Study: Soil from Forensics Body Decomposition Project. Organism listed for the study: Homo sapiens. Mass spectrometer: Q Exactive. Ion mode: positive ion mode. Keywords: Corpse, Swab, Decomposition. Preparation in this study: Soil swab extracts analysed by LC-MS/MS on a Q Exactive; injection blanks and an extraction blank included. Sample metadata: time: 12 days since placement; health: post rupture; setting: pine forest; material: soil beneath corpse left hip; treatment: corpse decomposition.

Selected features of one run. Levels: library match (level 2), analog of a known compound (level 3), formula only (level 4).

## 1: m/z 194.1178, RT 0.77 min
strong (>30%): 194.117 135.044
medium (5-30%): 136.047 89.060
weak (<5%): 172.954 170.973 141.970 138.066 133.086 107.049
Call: Composition C11H16NO2+; not identified further. (p = 0.99)

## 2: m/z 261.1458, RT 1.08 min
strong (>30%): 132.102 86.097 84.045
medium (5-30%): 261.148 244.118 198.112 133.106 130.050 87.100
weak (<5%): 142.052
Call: Main product ions: 132.102 C6H14NO2+, 86.097 C5H12N+, 84.045 C4H6NO+. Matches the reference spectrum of gamma-Glutamylleucine. Formula C11H20N2O5, ion [M+H]+, structure C(CC(C)C)(NC(=O)CCC(N)C(=O)O)C(=O)O. Isomers are not excluded.

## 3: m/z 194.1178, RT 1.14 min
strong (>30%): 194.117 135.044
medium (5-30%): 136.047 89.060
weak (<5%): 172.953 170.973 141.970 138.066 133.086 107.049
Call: Composition C11H16NO2+; not identified further. (p = 0.99)

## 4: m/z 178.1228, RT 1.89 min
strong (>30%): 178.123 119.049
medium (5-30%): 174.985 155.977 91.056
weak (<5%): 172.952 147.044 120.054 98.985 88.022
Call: Composition C11H16NO+; not identified further. (p = 1.00)

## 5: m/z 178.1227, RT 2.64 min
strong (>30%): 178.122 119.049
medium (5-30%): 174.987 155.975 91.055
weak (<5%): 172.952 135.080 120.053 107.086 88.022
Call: Fragment formulas: 135.080 C9H11O+, 119.049 C8H7O+, 91.055 C7H7+. Composition C11H16NO+; not identified further. (p = 1.00)

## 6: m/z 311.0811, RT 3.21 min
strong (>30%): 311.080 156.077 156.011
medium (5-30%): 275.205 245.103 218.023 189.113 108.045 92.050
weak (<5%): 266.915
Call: Level 3: C12H14N4O4S | [M+H]+ | Sulfadimethoxine or isomer | COc1cc(NS(=O)(=O)c2ccc(N)cc2)nc(OC)n1 The isomer Sulfadoxine (COc1ncnc(NS(=O)(=O)c2ccc(N)cc2)c1OC) fits about as well. (Benzenoids > Benzene and substituted derivatives)

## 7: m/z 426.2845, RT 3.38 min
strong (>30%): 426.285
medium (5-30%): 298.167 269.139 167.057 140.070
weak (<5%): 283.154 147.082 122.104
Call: Unknown.

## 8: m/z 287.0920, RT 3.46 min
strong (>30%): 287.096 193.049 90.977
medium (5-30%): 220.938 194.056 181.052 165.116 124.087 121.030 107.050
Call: No confident match or formula.

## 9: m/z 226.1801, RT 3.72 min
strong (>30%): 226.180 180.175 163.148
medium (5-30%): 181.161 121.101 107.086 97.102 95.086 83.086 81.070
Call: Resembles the [M+H-H2O]+ spectrum of Brassylic acid (O=C(O)CCCCCCCCCCCC(=O)O, m/z 227.1642); the precursor differs by +HN -O. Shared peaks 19, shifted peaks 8. That gives C13H24NO2+. The link is tentative.

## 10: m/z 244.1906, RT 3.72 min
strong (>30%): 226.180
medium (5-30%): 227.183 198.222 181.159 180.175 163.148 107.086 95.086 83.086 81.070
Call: Fragment formulas: 226.180 C13H24NO2+, 180.175 C12H22N+. C13H26NO3+; most likely C13H25NO3 as [M+H]+. No structure assigned. Class: Fatty Acyls. (p = 0.96).
Possible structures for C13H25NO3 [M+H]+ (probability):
13-amino-13-oxotridecanoic acid, NC(=O)CCCCCCCCCCCC(=O)O (in silico), p=21%
other, p=79%

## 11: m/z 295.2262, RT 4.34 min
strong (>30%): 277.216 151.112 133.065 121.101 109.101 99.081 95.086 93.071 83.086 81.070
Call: Composition C18H31O3+; not identified further. (p = 1.00)

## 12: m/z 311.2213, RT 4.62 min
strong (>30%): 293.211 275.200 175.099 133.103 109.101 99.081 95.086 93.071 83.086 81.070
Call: Composition C18H31O4+; not identified further. (p = 1.00)

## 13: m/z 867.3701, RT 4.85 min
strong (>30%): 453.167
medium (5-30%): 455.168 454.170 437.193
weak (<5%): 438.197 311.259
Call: No annotation.

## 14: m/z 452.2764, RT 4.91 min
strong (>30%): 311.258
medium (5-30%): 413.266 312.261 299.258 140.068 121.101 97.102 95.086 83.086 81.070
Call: lysophosphatidylethanolamine; LPE 16:1; C21H42NO7P; [M+H]+.

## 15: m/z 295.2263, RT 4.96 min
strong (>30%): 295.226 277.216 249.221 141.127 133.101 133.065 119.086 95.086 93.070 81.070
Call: C18H31O3+; most likely C18H30O3 as [M+H]+. No structure assigned. (p = 0.84).
Possible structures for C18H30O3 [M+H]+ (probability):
13-(3-oxocyclopenten-1-yl)tridecanoic acid, O=C(O)CCCCCCCCCCCCC1=CC(=O)CC1, p=8%
CCCCCC1=C(CCCCCCCC(=O)O)CCC1=O (in silico), p=4%
8-((1R,5S)-2-oxo-5-pentylcyclopent-3-en-1-yl)octanoic acid, CCCCCC1C=CC(=O)C1CCCCCCCC(=O)O, p=4%
other, p=84%

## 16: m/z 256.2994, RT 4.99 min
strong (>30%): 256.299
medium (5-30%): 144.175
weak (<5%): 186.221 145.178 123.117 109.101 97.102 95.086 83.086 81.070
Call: Composition C17H38N+; not identified further. (p = 1.00)

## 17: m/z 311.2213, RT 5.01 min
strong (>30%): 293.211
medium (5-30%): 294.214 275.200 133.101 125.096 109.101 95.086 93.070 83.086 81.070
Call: Composition C18H31O4+; not identified further. (p = 1.00)

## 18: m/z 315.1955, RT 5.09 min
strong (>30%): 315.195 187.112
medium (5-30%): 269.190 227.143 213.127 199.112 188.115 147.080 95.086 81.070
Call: Neutral formula C20H26O3 ([M+H]+); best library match 1,4a-dimethyl-9-oxo-7-propan-2-yl-3,4,10,10a-tetrahydro-2H-phenanthrene-1-carboxylic acid, SMILES CC12CCCC(C)(C(=O)O)C1CC(=O)c1cc(C(C)C)ccc12.

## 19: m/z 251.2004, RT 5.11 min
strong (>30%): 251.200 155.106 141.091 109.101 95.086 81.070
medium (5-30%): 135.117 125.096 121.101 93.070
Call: Composition C16H27O2+; not identified further. (p = 1.00)

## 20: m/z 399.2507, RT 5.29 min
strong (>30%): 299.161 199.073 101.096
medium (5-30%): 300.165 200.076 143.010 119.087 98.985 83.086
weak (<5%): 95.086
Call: Fragment formulas: 299.161 C12H28O6P+, 199.073 C6H16O5P+, 101.096 C6H13O+, 83.086 C6H11+. Level 3: C18H39O7P | [M+H]+ | Tri(butoxyethyl)phosphate or isomer | C(CCC)OCCOP(=O)(OCCOCCCC)OCCOCCCC

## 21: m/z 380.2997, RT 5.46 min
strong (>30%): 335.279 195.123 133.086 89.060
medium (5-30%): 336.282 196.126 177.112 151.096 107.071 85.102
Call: C19H42NO6+; most likely C19H38O6 as [M+NH4]+. No structure assigned. Class: Carboxylic acids and derivatives. (p = 0.96).
Possible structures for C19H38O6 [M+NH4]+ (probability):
CCCCCCCCCCOCCOCCOCCOCCOC=O (in silico), p=18%
other, p=82%

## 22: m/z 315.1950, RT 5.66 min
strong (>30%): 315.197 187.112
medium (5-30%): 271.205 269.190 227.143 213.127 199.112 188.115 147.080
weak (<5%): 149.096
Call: Peaks explained: 271.205 C19H27O+, 269.190 C19H25O+, 199.112 C14H15O+, 187.112 C13H15O+. [M+H]+ of 1,4a-dimethyl-9-oxo-7-propan-2-yl-3,4,10,10a-tetrahydro-2H-phenanthrene-1-carboxylic acid (C20H26O3); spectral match. CC(C)c1ccc2c(c1)C(=O)CC1C(C)(C(=O)O)CCCC21C. Class: Prenol lipids.

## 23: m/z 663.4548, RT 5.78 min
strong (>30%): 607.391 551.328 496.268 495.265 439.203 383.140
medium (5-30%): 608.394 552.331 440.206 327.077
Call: Fragments: 551.328 C34H48O4P+, 495.265 C30H40O4P+, 439.203 C26H32O4P+. Level 2: Tris(2,4-di-tert-butylphenyl)phosphate | C42H63O4P | [M+H]+ | CC(C)(C)c1ccc(OP(=O)(Oc2ccc(C(C)(C)C)cc2C(C)(C)C)Oc2ccc(C(C)(C)C)cc2C(C)(C)C)c(C(C)(C)C)c1. Class: Organic acids and derivatives / Organic phosphoric acids and derivatives.

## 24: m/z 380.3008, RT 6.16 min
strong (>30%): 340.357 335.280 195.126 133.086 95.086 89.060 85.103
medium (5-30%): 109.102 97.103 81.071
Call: Composition C19H42NO6+; not identified further. (p = 0.97)

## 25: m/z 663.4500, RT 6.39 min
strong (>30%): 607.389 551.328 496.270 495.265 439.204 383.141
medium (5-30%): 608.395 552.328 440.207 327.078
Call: Tris(2,4-di-tert-butylphenyl)phosphate, C42H63O4P, [M+H]+, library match (level 2). SMILES CC(C)(C)c1ccc(OP(=O)(Oc2ccc(C(C)(C)C)cc2C(C)(C)C)Oc2ccc(C(C)(C)C)cc2C(C)(C)C)c(C(C)(C)C)c1

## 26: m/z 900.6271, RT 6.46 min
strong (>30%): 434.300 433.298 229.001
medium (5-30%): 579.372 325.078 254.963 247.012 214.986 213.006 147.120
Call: No confident match or formula.

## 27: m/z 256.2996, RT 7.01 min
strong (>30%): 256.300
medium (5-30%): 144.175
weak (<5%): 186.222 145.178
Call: Fragments: 186.222 C12H28N+, 144.175 C9H22N+. Composition C17H38N+; not identified further. Class: Organonitrogen compounds. (p = 1.00)

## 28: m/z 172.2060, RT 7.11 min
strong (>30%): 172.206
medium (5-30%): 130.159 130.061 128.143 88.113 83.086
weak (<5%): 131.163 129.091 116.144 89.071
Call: C11H26N+; most likely C11H25N as [M+H]+. No structure assigned. (p = 0.92)

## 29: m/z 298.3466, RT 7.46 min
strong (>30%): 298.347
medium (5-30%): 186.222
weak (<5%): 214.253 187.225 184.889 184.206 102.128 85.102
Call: Composition C20H44N+; not identified further. Class: Organonitrogen compounds. (p = 0.97)

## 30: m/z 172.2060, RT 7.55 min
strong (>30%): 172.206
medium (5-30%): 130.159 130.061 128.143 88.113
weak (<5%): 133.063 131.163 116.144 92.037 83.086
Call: C11H26N+; most likely C11H25N as [M+H]+. No structure assigned. (p = 0.92)

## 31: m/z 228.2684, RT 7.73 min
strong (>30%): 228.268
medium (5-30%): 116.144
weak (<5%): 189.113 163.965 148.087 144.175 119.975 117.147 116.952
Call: Composition C15H34N+; not identified further. (p = 1.00)
